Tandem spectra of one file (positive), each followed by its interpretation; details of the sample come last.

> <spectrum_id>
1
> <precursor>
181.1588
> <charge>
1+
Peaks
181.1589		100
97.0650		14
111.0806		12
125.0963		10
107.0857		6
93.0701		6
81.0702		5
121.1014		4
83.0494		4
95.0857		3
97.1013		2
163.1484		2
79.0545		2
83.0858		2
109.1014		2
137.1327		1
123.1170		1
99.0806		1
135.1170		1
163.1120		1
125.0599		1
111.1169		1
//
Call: Ion formula C12H21O+; adduct and structure open. Confidence 1.00. Retention time: 607 s.
Peak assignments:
  m/z 181.1589 C12H21O+ (precursor)
  m/z 163.1484 C12H19+ (H2O lost)
  m/z 137.1327 C10H17+ (C2H4O lost)
  m/z 135.1170 C10H15+ (C2H6O lost)
  m/z 125.0963 C8H13O+ (C4H8 lost)
  m/z 123.1170 C9H15+ (C3H6O lost)
  m/z 121.1014 C9H13+ (C3H8O lost)
  m/z 111.1169 C8H15+ (C4H6O lost)
  m/z 111.0806 C7H11O+ (C5H10 lost)
  m/z 109.1014 C8H13+ (C4H8O lost)
  m/z 107.0857 C8H11+ (C4H10O lost)
  m/z 99.0806 C6H11O+ (C6H10 lost)
  m/z 97.1013 C7H13+ (C5H8O lost)
  m/z 97.0650 C6H9O+ (C6H12 lost)
  m/z 95.0857 C7H11+ (C5H10O lost)
  m/z 93.0701 C7H9+ (C5H12O lost)
  m/z 83.0858 C6H11+ (C6H10O lost)
  m/z 83.0494 C5H7O+ (C7H14 lost)
  m/z 81.0702 C6H9+
  m/z 79.0545 C6H7+

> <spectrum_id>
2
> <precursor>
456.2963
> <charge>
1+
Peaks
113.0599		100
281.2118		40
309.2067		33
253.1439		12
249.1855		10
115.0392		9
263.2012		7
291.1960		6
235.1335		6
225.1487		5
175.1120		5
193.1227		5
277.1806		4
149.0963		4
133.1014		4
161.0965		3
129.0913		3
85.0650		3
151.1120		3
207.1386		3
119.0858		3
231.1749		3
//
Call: Ion formula C24H42NO7+; adduct and structure open. Confidence 0.99. Retention time: 611 s.
Peak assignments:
  m/z 309.2067 C18H29O4+
  m/z 291.1960 C18H27O3+
  m/z 281.2118 C17H29O3+
  m/z 263.2012 C17H27O2+
  m/z 253.1439 C14H21O4+
  m/z 249.1855 C16H25O2+
  m/z 235.1335 C14H19O3+
  m/z 225.1487 C13H21O3+
  m/z 193.1227 C12H17O2+
  m/z 175.1120 C12H15O+
  m/z 115.0392 C5H7O3+
  m/z 113.0599 C6H9O2+

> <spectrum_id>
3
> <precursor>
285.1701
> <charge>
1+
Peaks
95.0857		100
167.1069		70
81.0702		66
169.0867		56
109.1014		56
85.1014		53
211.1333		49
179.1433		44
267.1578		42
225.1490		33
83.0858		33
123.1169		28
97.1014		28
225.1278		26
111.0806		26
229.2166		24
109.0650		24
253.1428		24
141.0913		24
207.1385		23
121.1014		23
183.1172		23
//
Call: C15H25O5+; most likely C15H24O5 as [M+H]+. No structure assigned. Confidence 0.76. Retention time: 599 s.
Peak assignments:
  m/z 225.1490 C13H21O3+ (C2H4O2 lost)
  m/z 211.1333 C12H19O3+ (C3H6O2 lost)
  m/z 207.1385 C13H19O2+ (C2H6O3 lost)
  m/z 183.1172 C14H15+
  m/z 179.1433 C12H19O+
  m/z 169.0867 C9H13O3+
  m/z 167.1069 C10H15O2+
  m/z 141.0913 C8H13O2+
  m/z 123.1169 C9H15+
  m/z 121.1014 C9H13+
  m/z 111.0806 C7H11O+
  m/z 109.1014 C8H13+
  m/z 109.0650 C7H9O+
  m/z 97.1014 C7H13+
  m/z 95.0857 C7H11+
  m/z 85.1014 C6H13+
  m/z 83.0858 C6H11+
  m/z 81.0702 C6H9+

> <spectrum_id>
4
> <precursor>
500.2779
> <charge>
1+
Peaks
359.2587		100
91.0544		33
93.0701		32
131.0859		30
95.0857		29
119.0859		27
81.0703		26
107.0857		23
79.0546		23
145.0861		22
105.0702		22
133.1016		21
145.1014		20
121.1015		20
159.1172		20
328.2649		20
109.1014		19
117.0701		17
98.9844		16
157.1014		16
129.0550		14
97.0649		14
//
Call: Fragments are those of a lysophosphatidylethanolamine. Mass fits LPE 20:5, C25H42NO7P, as [M+H]+. Retention time: 585 s.
Peak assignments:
  m/z 359.2587 C23H35O3+
  m/z 328.2649 C22H34NO+
  m/z 159.1172 C12H15+
  m/z 157.1014 C12H13+
  m/z 145.1014 C11H13+
  m/z 145.0861 C7H13O3+
  m/z 133.1016 C10H13+
  m/z 131.0859 C10H11+
  m/z 129.0550 C6H9O3+
  m/z 121.1015 C9H13+
  m/z 119.0859 C9H11+
  m/z 117.0701 C9H9+
  m/z 109.1014 C8H13+
  m/z 107.0857 C8H11+
  m/z 105.0702 C8H9+
  m/z 98.9844 H4O4P+
  m/z 97.0649 C6H9O+
  m/z 95.0857 C7H11+
  m/z 93.0701 C7H9+
  m/z 91.0544 C7H7+
  m/z 81.0703 C6H9+
  m/z 79.0546 C6H7+

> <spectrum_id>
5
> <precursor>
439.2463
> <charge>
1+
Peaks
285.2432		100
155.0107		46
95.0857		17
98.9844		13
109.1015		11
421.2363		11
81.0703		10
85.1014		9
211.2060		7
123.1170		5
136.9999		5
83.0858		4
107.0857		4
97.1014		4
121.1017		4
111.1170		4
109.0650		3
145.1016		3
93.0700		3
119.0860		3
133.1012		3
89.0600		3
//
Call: Ion formula C20H40O8P+; adduct and structure open. Class: Glycerophospholipids. Confidence 0.97. Retention time: 575 s.
Peak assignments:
  m/z 421.2363 C20H38O7P+ (H2O lost)
  m/z 285.2432 C17H33O3+
  m/z 211.2060 C14H27O+
  m/z 155.0107 C3H8O5P+
  m/z 136.9999 C3H6O4P+
  m/z 123.1170 C9H15+
  m/z 109.1015 C8H13+
  m/z 107.0857 C8H11+
  m/z 98.9844 H4O4P+
  m/z 97.1014 C7H13+
  m/z 95.0857 C7H11+
  m/z 85.1014 C6H13+
  m/z 83.0858 C6H11+
  m/z 81.0703 C6H9+

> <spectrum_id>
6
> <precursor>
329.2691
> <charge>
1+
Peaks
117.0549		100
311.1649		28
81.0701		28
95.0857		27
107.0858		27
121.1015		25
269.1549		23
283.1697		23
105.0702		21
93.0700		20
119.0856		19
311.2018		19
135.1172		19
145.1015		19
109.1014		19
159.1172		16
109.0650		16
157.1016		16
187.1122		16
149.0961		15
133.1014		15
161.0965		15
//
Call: C19H37O4+; most likely C19H36O4 as [M+H]+. No structure assigned. Confidence 0.93. Retention time: 581 s.
Peak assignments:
  m/z 161.0965 C11H13O+
  m/z 159.1172 C12H15+
  m/z 157.1016 C12H13+
  m/z 149.0961 C10H13O+
  m/z 145.1015 C11H13+
  m/z 135.1172 C10H15+
  m/z 133.1014 C10H13+
  m/z 121.1015 C9H13+
  m/z 119.0856 C9H11+
  m/z 117.0549 C5H9O3+
  m/z 109.1014 C8H13+
  m/z 109.0650 C7H9O+
  m/z 107.0858 C8H11+
  m/z 105.0702 C8H9+
  m/z 95.0857 C7H11+
  m/z 93.0700 C7H9+
  m/z 81.0701 C6H9+

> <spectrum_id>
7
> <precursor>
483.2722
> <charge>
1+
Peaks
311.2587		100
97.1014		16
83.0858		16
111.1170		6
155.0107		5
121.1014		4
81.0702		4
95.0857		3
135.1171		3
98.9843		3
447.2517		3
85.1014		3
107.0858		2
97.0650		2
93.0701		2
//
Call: C22H44O9P+; most likely C22H43O9P as [M+H]+. No structure assigned. Class: Glycerophospholipids. Confidence 0.99. Retention time: 607 s.
Peak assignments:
  m/z 311.2587 C19H35O3+
  m/z 155.0107 C3H8O5P+
  m/z 121.1014 C9H13+
  m/z 111.1170 C8H15+
  m/z 97.1014 C7H13+
  m/z 83.0858 C6H11+

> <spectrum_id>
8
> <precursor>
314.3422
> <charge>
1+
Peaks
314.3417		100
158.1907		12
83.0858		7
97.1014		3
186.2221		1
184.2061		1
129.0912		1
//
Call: Ion formula C20H44NO+; adduct and structure open. Confidence 0.99. Retention time: 568 s.
Peak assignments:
  m/z 314.3417 C20H44NO+ (precursor)
  m/z 186.2221 C12H28N+
  m/z 184.2061 C12H26N+
  m/z 158.1907 C10H24N+
  m/z 97.1014 C7H13+
  m/z 83.0858 C6H11+

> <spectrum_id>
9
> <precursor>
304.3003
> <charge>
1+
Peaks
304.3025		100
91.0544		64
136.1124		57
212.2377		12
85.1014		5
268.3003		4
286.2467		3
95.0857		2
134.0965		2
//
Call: No confident match or formula. Retention time: 603 s.

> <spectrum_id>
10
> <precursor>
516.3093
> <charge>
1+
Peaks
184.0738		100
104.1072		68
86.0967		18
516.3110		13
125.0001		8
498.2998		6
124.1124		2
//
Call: Lipid: LPC 18:4 (C26H46NO7P, [M+H]+). The chain is known only by its carbons and double bonds. Retention time: 573 s.
Peak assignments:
  m/z 516.3110 C26H47NO7P+ (precursor)
  m/z 498.2998 C26H45NO6P+ (H2O lost)
  m/z 184.0738 C5H15NO4P+
  m/z 125.0001 C2H6O4P+
  m/z 104.1072 C5H14NO+
  m/z 86.0967 C5H12N+

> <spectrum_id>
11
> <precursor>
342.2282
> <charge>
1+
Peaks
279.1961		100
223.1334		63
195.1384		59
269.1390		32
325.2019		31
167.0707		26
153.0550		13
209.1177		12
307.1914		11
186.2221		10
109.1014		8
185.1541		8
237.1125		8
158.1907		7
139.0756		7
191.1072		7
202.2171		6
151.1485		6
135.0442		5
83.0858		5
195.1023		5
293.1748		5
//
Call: Ion formula C18H32NO5+; adduct and structure open. Confidence 0.98. Retention time: 591 s.
Peak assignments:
  m/z 325.2019 C18H29O5+ (NH3 lost)
  m/z 307.1914 C18H27O4+ (H2O + NH3 lost)
  m/z 293.1748 C17H25O4+ (CH7NO lost)
  m/z 279.1961 C17H27O3+ (CH5NO2 lost)
  m/z 269.1390 C14H21O5+ (C4H11N lost)
  m/z 223.1334 C13H19O3+
  m/z 209.1177 C12H17O3+
  m/z 202.2171 C12H28NO+
  m/z 195.1384 C12H19O2+
  m/z 195.1023 C11H15O3+
  m/z 186.2221 C12H28N+
  m/z 185.1541 C11H21O2+
  m/z 167.0707 C9H11O3+
  m/z 158.1907 C10H24N+
  m/z 153.0550 C8H9O3+
  m/z 151.1485 C11H19+
  m/z 139.0756 C8H11O2+
  m/z 135.0442 C8H7O2+
  m/z 109.1014 C8H13+
  m/z 83.0858 C6H11+

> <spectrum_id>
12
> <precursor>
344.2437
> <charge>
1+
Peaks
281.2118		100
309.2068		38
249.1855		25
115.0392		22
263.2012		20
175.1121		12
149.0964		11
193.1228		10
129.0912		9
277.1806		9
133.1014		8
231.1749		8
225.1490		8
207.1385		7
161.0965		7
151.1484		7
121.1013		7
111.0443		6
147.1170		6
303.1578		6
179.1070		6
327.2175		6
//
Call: C18H34NO5+; most likely C18H30O5 as [M+NH4]+. No structure assigned. Confidence 0.99. Retention time: 587 s.
Peak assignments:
  m/z 327.2175 C18H31O5+ (NH3 lost)
  m/z 309.2068 C18H29O4+ (H2O + NH3 lost)
  m/z 281.2118 C17H29O3+ (CH5NO2 lost)
  m/z 277.1806 C17H25O3+ (CH9NO2 lost)
  m/z 263.2012 C17H27O2+ (CH7NO3 lost)
  m/z 249.1855 C16H25O2+ (C2H9NO3 lost)
  m/z 231.1749 C16H23O+
  m/z 225.1490 C13H21O3+
  m/z 179.1070 C11H15O2+
  m/z 175.1121 C12H15O+
  m/z 161.0965 C11H13O+
  m/z 151.1484 C11H19+
  m/z 149.0964 C10H13O+
  m/z 147.1170 C11H15+
  m/z 133.1014 C10H13+
  m/z 129.0912 C7H13O2+
  m/z 121.1013 C9H13+
  m/z 115.0392 C5H7O3+
  m/z 111.0443 C6H7O2+

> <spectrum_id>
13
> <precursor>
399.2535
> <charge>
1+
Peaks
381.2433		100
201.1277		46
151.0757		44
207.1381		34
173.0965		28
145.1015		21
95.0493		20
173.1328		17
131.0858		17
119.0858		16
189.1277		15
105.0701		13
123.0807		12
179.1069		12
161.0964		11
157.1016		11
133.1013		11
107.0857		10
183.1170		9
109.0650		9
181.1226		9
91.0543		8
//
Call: Ion formula C25H35O4+; adduct and structure open. Confidence 1.00. Retention time: 581 s.
Peak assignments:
  m/z 381.2433 C25H33O3+ (H2O lost)
  m/z 207.1381 C13H19O2+
  m/z 201.1277 C14H17O+
  m/z 189.1277 C13H17O+
  m/z 183.1170 C14H15+
  m/z 181.1226 C11H17O2+
  m/z 179.1069 C11H15O2+
  m/z 173.1328 C13H17+
  m/z 173.0965 C12H13O+
  m/z 161.0964 C11H13O+
  m/z 157.1016 C12H13+
  m/z 151.0757 C9H11O2+
  m/z 145.1015 C11H13+
  m/z 133.1013 C10H13+
  m/z 131.0858 C10H11+
  m/z 123.0807 C8H11O+
  m/z 119.0858 C9H11+
  m/z 109.0650 C7H9O+
  m/z 107.0857 C8H11+
  m/z 105.0701 C8H9+
  m/z 95.0493 C6H7O+
  m/z 91.0543 C7H7+

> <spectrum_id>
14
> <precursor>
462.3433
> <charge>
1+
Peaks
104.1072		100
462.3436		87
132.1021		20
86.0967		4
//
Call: Ion formula C24H48NO7+; adduct and structure open. Confidence 0.90. Retention time: 602 s.
Peak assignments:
  m/z 462.3436 C24H48NO7+ (precursor)
  m/z 132.1021 C6H14NO2+
  m/z 104.1072 C5H14NO+

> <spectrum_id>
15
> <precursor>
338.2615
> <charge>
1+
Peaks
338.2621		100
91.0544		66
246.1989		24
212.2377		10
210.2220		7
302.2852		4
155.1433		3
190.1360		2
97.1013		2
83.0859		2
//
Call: Ion formula C21H37ClN+; adduct and structure open. Class: Benzene and substituted derivatives. Confidence 1.00. Retention time: 613 s.
Peak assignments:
  m/z 338.2621 C21H37ClN+ (precursor)
  m/z 302.2852 C21H36N+ (HCl lost)
  m/z 246.1989 C14H29ClN+ (C7H8 lost)
  m/z 212.2377 C14H30N+
  m/z 210.2220 C14H28N+
  m/z 91.0544 C7H7+

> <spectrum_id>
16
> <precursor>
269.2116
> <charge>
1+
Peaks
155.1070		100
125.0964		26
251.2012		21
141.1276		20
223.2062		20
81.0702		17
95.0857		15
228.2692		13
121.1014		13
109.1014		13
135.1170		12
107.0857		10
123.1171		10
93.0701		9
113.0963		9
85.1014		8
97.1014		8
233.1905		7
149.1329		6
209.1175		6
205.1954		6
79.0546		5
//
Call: Ion formula C16H29O3+; adduct and structure open. Confidence 0.99. Retention time: 611 s.
Peak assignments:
  m/z 251.2012 C16H27O2+ (H2O lost)
  m/z 233.1905 C16H25O+ (2 H2O lost)
  m/z 223.2062 C15H27O+ (CH2O2 lost)
  m/z 205.1954 C15H25+ (CH2O2 + H2O lost)
  m/z 155.1070 C9H15O2+
  m/z 149.1329 C11H17+
  m/z 141.1276 C9H17O+
  m/z 135.1170 C10H15+
  m/z 125.0964 C8H13O+
  m/z 123.1171 C9H15+
  m/z 121.1014 C9H13+
  m/z 113.0963 C7H13O+
  m/z 109.1014 C8H13+
  m/z 107.0857 C8H11+
  m/z 97.1014 C7H13+
  m/z 95.0857 C7H11+
  m/z 93.0701 C7H9+
  m/z 85.1014 C6H13+
  m/z 81.0702 C6H9+
  m/z 79.0546 C6H7+

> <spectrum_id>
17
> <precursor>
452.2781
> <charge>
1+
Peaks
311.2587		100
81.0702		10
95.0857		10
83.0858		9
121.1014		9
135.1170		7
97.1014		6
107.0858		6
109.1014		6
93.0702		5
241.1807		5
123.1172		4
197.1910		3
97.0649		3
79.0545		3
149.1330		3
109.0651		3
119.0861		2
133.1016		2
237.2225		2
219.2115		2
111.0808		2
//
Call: [M+H]+ of LPE 16:1, C21H42NO7P (rule-based lipid annotation). Retention time: 585 s.
Peak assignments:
  m/z 311.2587 C19H35O3+
  m/z 241.1807 C14H25O3+
  m/z 135.1170 C10H15+
  m/z 123.1172 C9H15+
  m/z 121.1014 C9H13+
  m/z 109.1014 C8H13+
  m/z 107.0858 C8H11+
  m/z 97.1014 C7H13+
  m/z 95.0857 C7H11+
  m/z 93.0702 C7H9+
  m/z 83.0858 C6H11+
  m/z 81.0702 C6H9+

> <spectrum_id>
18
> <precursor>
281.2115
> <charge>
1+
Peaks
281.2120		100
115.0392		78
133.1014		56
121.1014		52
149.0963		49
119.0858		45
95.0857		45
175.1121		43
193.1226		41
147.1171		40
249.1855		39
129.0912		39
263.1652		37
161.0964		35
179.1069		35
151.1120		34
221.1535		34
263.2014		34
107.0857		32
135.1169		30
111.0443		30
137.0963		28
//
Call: Ion formula C17H29O3+; adduct and structure open. Confidence 1.00. Retention time: 586 s.
Peak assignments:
  m/z 281.2120 C17H29O3+ (precursor)
  m/z 263.2014 C17H27O2+ (H2O lost)
  m/z 249.1855 C16H25O2+ (CH4O lost)
  m/z 221.1535 C14H21O2+ (C3H8O lost)
  m/z 193.1226 C12H17O2+ (C5H12O lost)
  m/z 179.1069 C11H15O2+
  m/z 151.1120 C10H15O+
  m/z 149.0963 C10H13O+
  m/z 147.1171 C11H15+
  m/z 137.0963 C9H13O+
  m/z 135.1169 C10H15+
  m/z 133.1014 C10H13+
  m/z 129.0912 C7H13O2+
  m/z 121.1014 C9H13+
  m/z 119.0858 C9H11+
  m/z 115.0392 C5H7O3+
  m/z 111.0443 C6H7O2+
  m/z 107.0857 C8H11+
  m/z 95.0857 C7H11+

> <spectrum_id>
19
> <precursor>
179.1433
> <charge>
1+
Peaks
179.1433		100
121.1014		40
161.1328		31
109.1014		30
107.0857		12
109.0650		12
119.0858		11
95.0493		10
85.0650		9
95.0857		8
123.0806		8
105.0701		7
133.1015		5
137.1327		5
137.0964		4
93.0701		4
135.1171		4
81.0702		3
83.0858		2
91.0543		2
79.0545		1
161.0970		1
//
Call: Ion formula C12H19O+; adduct and structure open. Confidence 1.00. Retention time: 600 s.
Peak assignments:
  m/z 179.1433 C12H19O+ (precursor)
  m/z 161.1328 C12H17+ (H2O lost)
  m/z 137.1327 C10H17+ (C2H2O lost)
  m/z 137.0964 C9H13O+ (C3H6 lost)
  m/z 135.1171 C10H15+ (C2H4O lost)
  m/z 133.1015 C10H13+ (C2H6O lost)
  m/z 123.0806 C8H11O+ (C4H8 lost)
  m/z 121.1014 C9H13+ (C3H6O lost)
  m/z 119.0858 C9H11+ (C3H8O lost)
  m/z 109.1014 C8H13+ (C4H6O lost)
  m/z 109.0650 C7H9O+ (C5H10 lost)
  m/z 107.0857 C8H11+ (C4H8O lost)
  m/z 105.0701 C8H9+ (C4H10O lost)
  m/z 95.0857 C7H11+ (C5H8O lost)
  m/z 95.0493 C6H7O+ (C6H12 lost)
  m/z 93.0701 C7H9+ (C5H10O lost)
  m/z 91.0543 C7H7+ (C5H12O lost)
  m/z 85.0650 C5H9O+ (C7H10 lost)
  m/z 83.0858 C6H11+ (C6H8O lost)
  m/z 81.0702 C6H9+ (C6H10O lost)

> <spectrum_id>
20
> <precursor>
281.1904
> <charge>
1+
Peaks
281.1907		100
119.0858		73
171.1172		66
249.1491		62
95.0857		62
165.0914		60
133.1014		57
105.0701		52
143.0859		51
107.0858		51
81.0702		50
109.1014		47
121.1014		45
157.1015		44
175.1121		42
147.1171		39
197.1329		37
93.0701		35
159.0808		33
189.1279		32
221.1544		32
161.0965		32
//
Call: Ion formula C20H25O+; adduct and structure open. Confidence 0.97. Retention time: 601 s.
Peak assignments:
  m/z 281.1907 C20H25O+ (precursor)
  m/z 197.1329 C15H17+ (C5H8O lost)
  m/z 189.1279 C13H17O+ (C7H8 lost)
  m/z 175.1121 C12H15O+
  m/z 171.1172 C13H15+
  m/z 161.0965 C11H13O+
  m/z 159.0808 C11H11O+
  m/z 157.1015 C12H13+
  m/z 147.1171 C11H15+
  m/z 143.0859 C11H11+
  m/z 133.1014 C10H13+
  m/z 121.1014 C9H13+
  m/z 119.0858 C9H11+
  m/z 109.1014 C8H13+
  m/z 107.0858 C8H11+
  m/z 105.0701 C8H9+
  m/z 95.0857 C7H11+
  m/z 93.0701 C7H9+
  m/z 81.0702 C6H9+

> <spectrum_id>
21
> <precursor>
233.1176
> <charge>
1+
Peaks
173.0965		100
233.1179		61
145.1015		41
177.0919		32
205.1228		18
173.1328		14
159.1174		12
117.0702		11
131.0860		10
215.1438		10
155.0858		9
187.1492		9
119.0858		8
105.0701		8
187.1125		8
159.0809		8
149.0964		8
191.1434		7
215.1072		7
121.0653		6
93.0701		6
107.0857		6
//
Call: Ion formula C14H17O3+; adduct and structure open. Confidence 1.00. Retention time: 583 s.
Peak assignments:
  m/z 233.1179 C14H17O3+ (precursor)
  m/z 215.1072 C14H15O2+ (H2O lost)
  m/z 205.1228 C13H17O2+ (CO lost)
  m/z 187.1125 C13H15O+ (CH2O2 lost)
  m/z 177.0919 C11H13O2+ (C3H4O lost)
  m/z 173.0965 C12H13O+ (C2H4O2 lost)
  m/z 159.1174 C12H15+ (C2H2O3 lost)
  m/z 159.0809 C11H11O+ (C3H6O2 lost)
  m/z 155.0858 C12H11+ (C2H6O3 lost)
  m/z 149.0964 C10H13O+ (C4H4O2 lost)
  m/z 145.1015 C11H13+ (C3H4O3 lost)
  m/z 131.0860 C10H11+
  m/z 121.0653 C8H9O+
  m/z 119.0858 C9H11+
  m/z 117.0702 C9H9+
  m/z 107.0857 C8H11+
  m/z 105.0701 C8H9+
  m/z 93.0701 C7H9+

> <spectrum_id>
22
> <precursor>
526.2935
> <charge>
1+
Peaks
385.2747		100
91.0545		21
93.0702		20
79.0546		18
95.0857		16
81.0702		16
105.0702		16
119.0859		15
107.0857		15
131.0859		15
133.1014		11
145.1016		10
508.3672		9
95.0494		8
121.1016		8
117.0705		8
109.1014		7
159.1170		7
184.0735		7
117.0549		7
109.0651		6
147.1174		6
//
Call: Ion formula C27H45NO7P+; adduct and structure open. Confidence 1.00. Retention time: 596 s.
Peak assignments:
  m/z 385.2747 C25H37O3+
  m/z 184.0735 C5H15NO4P+
  m/z 159.1170 C12H15+
  m/z 147.1174 C11H15+
  m/z 145.1016 C11H13+
  m/z 133.1014 C10H13+
  m/z 131.0859 C10H11+
  m/z 121.1016 C9H13+
  m/z 119.0859 C9H11+
  m/z 117.0705 C9H9+
  m/z 117.0549 C5H9O3+
  m/z 109.1014 C8H13+
  m/z 109.0651 C7H9O+
  m/z 107.0857 C8H11+
  m/z 105.0702 C8H9+
  m/z 95.0857 C7H11+
  m/z 95.0494 C6H7O+
  m/z 93.0702 C7H9+
  m/z 91.0545 C7H7+
  m/z 81.0702 C6H9+
  m/z 79.0546 C6H7+

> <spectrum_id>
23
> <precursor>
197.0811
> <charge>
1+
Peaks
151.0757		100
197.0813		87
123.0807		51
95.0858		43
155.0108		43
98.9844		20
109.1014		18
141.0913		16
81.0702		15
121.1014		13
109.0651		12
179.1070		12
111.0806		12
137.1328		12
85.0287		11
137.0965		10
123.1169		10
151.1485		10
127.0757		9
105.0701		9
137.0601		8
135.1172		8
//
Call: C10H13O4+; most likely C10H12O4 as [M+H]+. No structure assigned. Confidence 0.77. Retention time: 582 s.
Peak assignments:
  m/z 197.0813 C10H13O4+ (precursor)
  m/z 151.0757 C9H11O2+ (CH2O2 lost)
  m/z 141.0913 C8H13O2+ (C2O2 lost)
  m/z 137.0601 C8H9O2+ (C2H4O2 lost)
  m/z 127.0757 C7H11O2+ (C3H2O2 lost)
  m/z 123.0807 C8H11O+ (C2H2O3 lost)
  m/z 111.0806 C7H11O+ (C3H2O3 lost)
  m/z 109.1014 C8H13+ (C2O4 lost)
  m/z 109.0651 C7H9O+ (C3H4O3 lost)
  m/z 105.0701 C8H9+ (C2H4O4 lost)
  m/z 95.0858 C7H11+
  m/z 85.0287 C4H5O2+
  m/z 81.0702 C6H9+

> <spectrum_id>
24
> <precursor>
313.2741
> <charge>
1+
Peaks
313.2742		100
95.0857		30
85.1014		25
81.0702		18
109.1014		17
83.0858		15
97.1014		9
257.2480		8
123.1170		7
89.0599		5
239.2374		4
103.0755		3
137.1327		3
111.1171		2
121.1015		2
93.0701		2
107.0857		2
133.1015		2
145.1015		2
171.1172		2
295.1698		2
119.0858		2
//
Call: Ion formula C19H37O3+; adduct and structure open. Confidence 1.00. Retention time: 617 s.
Peak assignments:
  m/z 313.2742 C19H37O3+ (precursor)
  m/z 257.2480 C16H33O2+ (C3H4O lost)
  m/z 239.2374 C16H31O+ (C3H6O2 lost)
  m/z 145.1015 C11H13+
  m/z 137.1327 C10H17+
  m/z 133.1015 C10H13+
  m/z 123.1170 C9H15+
  m/z 121.1015 C9H13+
  m/z 119.0858 C9H11+
  m/z 111.1171 C8H15+
  m/z 109.1014 C8H13+
  m/z 107.0857 C8H11+
  m/z 103.0755 C5H11O2+
  m/z 97.1014 C7H13+
  m/z 95.0857 C7H11+
  m/z 93.0701 C7H9+
  m/z 85.1014 C6H13+
  m/z 83.0858 C6H11+
  m/z 81.0702 C6H9+

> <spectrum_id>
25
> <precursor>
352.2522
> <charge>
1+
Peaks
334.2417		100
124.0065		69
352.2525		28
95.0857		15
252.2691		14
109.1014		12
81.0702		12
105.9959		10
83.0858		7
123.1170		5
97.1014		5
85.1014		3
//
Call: C17H38NO4S+; most likely C17H37NO4S as [M+H]+. No structure assigned. Class: Organic sulfonic acids and derivatives. Confidence 0.99. Retention time: 585 s.
Chance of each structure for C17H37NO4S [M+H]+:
  Capnine, CC(C)CCCCCCCCCCCC(O)C(N)CS(=O)(=O)O: 0.30
  CCCCCCCCCCCCCCC(O)C(N)CS(=O)(=O)O (in silico): 0.08
  not listed: 0.62
Peak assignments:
  m/z 352.2525 C17H38NO4S+ (precursor)
  m/z 334.2417 C17H36NO3S+ (H2O lost)
  m/z 252.2691 C17H34N+ (H4O4S lost)
  m/z 124.0065 C2H6NO3S+
  m/z 123.1170 C9H15+
  m/z 109.1014 C8H13+
  m/z 105.9959 C2H4NO2S+
  m/z 97.1014 C7H13+
  m/z 95.0857 C7H11+
  m/z 83.0858 C6H11+
  m/z 81.0702 C6H9+

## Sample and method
Source given for the study: environmental samples
Acquired on: Q Exactive
Study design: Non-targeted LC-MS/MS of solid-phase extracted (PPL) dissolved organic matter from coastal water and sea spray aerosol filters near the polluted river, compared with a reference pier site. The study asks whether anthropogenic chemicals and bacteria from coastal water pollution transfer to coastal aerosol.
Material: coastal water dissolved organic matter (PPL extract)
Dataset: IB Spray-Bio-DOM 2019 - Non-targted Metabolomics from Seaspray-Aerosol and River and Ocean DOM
